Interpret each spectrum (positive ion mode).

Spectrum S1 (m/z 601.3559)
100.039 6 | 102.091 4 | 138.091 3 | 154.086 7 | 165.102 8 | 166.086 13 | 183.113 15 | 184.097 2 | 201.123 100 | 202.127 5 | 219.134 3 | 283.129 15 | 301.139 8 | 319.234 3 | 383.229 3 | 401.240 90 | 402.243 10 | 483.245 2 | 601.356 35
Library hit: deferrioxamine E; C27H48N6O9; [M+H]+; O=C1CCC(=O)N(O)CCCCCNC(=O)CCC(=O)N(O)CCCCCNC(=O)CCC(=O)N(O)CCCCCN1. Belongs to Phenylpropanoids and polyketides / Macrolactams. Retention time: 3.0 min.
Peak formulas, by exact mass: 100.039 C4H6NO2+; 102.091 C5H12NO+; 138.091 C8H12NO+; 154.086 C8H12NO2+; 165.102 C9H13N2O+; 166.086 C9H12NO2+; 183.113 C9H15N2O2+; 201.123 C9H17N2O3+; 219.134 C9H19N2O4+; 283.129 C13H19N2O5+; 301.139 C13H21N2O6+; 319.234 C14H31N4O4+; 401.240 C18H33N4O6+; 483.245 C22H35N4O8+; 601.356 C27H49N6O9+ (precursor)

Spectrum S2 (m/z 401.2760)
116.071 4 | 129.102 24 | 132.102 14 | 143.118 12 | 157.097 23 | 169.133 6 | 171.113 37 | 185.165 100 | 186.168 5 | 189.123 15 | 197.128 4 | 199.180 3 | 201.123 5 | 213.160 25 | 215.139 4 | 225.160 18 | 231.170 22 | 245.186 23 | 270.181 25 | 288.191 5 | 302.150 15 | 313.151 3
Likely formula C19H36N4O5 ([M+H]+, ion C19H37N4O5+). Class: Polypeptides. Confidence 0.99. Retention time: 2.9 min.
Peak formulas, by exact mass: 129.102 C6H13N2O+; 132.102 C6H14NO2+; 143.118 C7H15N2O+; 157.097 C7H13N2O2+; 169.133 C9H17N2O+; 171.113 C8H15N2O2+; 185.165 C10H21N2O+; 189.123 C8H17N2O3+; 197.128 C10H17N2O2+; 201.123 C9H17N2O3+; 213.160 C11H21N2O2+; 215.139 C10H19N2O3+; 225.160 C12H21N2O2+; 231.170 C11H23N2O3+; 245.186 C12H25N2O3+; 270.181 C13H24N3O3+; 288.191 C13H26N3O4+

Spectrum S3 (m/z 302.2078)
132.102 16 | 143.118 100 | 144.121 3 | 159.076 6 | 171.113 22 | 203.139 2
Likely formula C14H27N3O4 ([M+H]+, ion C14H28N3O4+). Class: Polypeptides. Confidence 0.96. Retention time: 2.7 min.
Peak formulas, by exact mass: 132.102 C6H14NO2+; 143.118 C7H15N2O+; 159.076 C6H11N2O3+; 171.113 C8H15N2O2+
Structure candidates for C14H27N3O4 [M+H]+, most likely first: Val-Ala-Ile, CCC(C)C(NC(=O)C(C)NC(=O)C(N)C(C)C)C(=O)O, p=0.12; Val-Ala-Leu, CC(C)CC(NC(=O)C(C)NC(=O)C(N)C(C)C)C(=O)O, p=0.09; none of these, p=0.79

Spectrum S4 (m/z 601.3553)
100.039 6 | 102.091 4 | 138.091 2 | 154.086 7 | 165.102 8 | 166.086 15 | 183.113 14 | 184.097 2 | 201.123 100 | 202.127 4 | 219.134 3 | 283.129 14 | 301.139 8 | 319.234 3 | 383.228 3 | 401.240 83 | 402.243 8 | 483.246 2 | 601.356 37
Putatively deferrioxamine E (C27H48N6O9, [M+H]+): O=C1CCC(=O)N(O)CCCCCNC(=O)CCC(=O)N(O)CCCCCNC(=O)CCC(=O)N(O)CCCCCN1. Compound class: Phenylpropanoids and polyketides / Macrolactams. Retention time: 3.1 min.
Peak formulas, by exact mass: 100.039 C4H6NO2+; 102.091 C5H12NO+; 138.091 C8H12NO+; 154.086 C8H12NO2+; 165.102 C9H13N2O+; 166.086 C9H12NO2+; 183.113 C9H15N2O2+; 201.123 C9H17N2O3+; 219.134 C9H19N2O4+; 283.129 C13H19N2O5+; 301.139 C13H21N2O6+; 319.234 C14H31N4O4+; 401.240 C18H33N4O6+; 483.246 C22H35N4O8+; 601.356 C27H49N6O9+ (precursor)

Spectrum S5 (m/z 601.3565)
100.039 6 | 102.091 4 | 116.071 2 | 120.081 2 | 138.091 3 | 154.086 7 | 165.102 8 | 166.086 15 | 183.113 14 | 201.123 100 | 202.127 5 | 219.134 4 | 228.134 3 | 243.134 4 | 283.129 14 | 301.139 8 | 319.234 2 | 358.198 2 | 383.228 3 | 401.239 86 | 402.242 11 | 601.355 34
Neutral formula C27H48N6O9 ([M+H]+); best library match deferrioxamine E, SMILES O=C1CCC(=O)N(O)CCCCCNC(=O)CCC(=O)N(O)CCCCCNC(=O)CCC(=O)N(O)CCCCCN1. (Phenylpropanoids and polyketides > Macrolactams). Retention time: 3.2 min.
Peak formulas, by exact mass: 100.039 C4H6NO2+; 102.091 C5H12NO+; 138.091 C8H12NO+; 154.086 C8H12NO2+; 165.102 C9H13N2O+; 166.086 C9H12NO2+; 183.113 C9H15N2O2+; 201.123 C9H17N2O3+; 219.134 C9H19N2O4+; 283.129 C13H19N2O5+; 301.139 C13H21N2O6+; 319.234 C14H31N4O4+; 401.239 C18H33N4O6+; 601.355 C27H49N6O9+ (precursor)

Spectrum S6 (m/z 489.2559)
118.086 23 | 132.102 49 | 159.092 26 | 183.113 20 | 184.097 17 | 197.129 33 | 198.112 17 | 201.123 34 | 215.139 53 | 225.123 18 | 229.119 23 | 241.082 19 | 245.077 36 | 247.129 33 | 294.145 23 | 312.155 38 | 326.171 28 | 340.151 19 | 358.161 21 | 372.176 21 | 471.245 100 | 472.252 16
Likely formula C21H36N4O9 ([M+H]+, ion C21H37N4O9+). Confidence 0.99. Retention time: 2.8 min.
Peak formulas, by exact mass: 118.086 C5H12NO2+; 132.102 C6H14NO2+; 159.092 C10H11N2+; 183.113 C9H15N2O2+; 184.097 C9H14NO3+; 197.129 C10H17N2O2+; 198.112 C10H16NO3+; 201.123 C9H17N2O3+; 215.139 C10H19N2O3+; 225.123 C11H17N2O3+; 229.119 C10H17N2O4+; 241.082 C10H13N2O5+; 245.077 C9H13N2O6+; 247.129 C10H19N2O5+; 294.145 C14H20N3O4+; 312.155 C14H22N3O5+; 326.171 C15H24N3O5+; 340.151 C15H22N3O6+; 358.161 C15H24N3O7+; 372.176 C16H26N3O7+; 471.245 C21H35N4O8+ (loss of H2O); 472.252 C21H36N4O8+•

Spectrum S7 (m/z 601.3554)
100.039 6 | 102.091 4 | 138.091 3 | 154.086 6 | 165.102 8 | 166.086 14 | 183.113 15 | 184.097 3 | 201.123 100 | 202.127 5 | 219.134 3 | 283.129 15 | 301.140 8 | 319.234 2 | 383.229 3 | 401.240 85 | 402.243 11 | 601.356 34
Level 2: deferrioxamine E | C27H48N6O9 | [M+H]+ | O=C1CCC(=O)N(O)CCCCCNC(=O)CCC(=O)N(O)CCCCCNC(=O)CCC(=O)N(O)CCCCCN1. Compound class: Macrolactams. Retention time: 2.9 min.
Peak formulas, by exact mass: 100.039 C4H6NO2+; 102.091 C5H12NO+; 138.091 C8H12NO+; 154.086 C8H12NO2+; 165.102 C9H13N2O+; 166.086 C9H12NO2+; 183.113 C9H15N2O2+; 201.123 C9H17N2O3+; 219.134 C9H19N2O4+; 283.129 C13H19N2O5+; 319.234 C14H31N4O4+; 383.229 C18H31N4O5+; 401.240 C18H33N4O6+; 601.356 C27H49N6O9+ (precursor)

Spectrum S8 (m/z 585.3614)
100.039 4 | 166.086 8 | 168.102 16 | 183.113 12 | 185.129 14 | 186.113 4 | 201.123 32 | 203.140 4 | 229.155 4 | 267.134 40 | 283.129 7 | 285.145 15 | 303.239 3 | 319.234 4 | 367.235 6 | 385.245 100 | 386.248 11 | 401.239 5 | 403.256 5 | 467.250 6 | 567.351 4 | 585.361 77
[M+H]+ of dehydroxynocardamine (C27H48N6O8); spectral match. O=C1CCC(=O)NCCCCCN(O)C(=O)CCC(=O)NCCCCCN(O)C(=O)CCC(=O)NCCCCCN1. (Phenylpropanoids and polyketides > Macrolactams). Retention time: 2.9 min.
Peak formulas, by exact mass: 100.039 C4H6NO2+; 166.086 C9H12NO2+; 168.102 C9H14NO2+; 183.113 C9H15N2O2+; 185.129 C9H17N2O2+; 186.113 C9H16NO3+; 201.123 C9H17N2O3+; 203.140 C9H19N2O3+; 267.134 C13H19N2O4+; 285.145 C13H21N2O5+; 303.239 C14H31N4O3+; 319.234 C14H31N4O4+; 367.235 C18H31N4O4+; 385.245 C18H33N4O5+; 401.239 C18H33N4O6+; 403.256 C18H35N4O6+; 467.250 C22H35N4O7+; 585.361 C27H49N6O8+ (precursor)

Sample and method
Mass spectrometer: Q Exactive
This injection: run type: pooled QC; method: C18 reversed phase, positive mode DDA, Q Exactive
Title: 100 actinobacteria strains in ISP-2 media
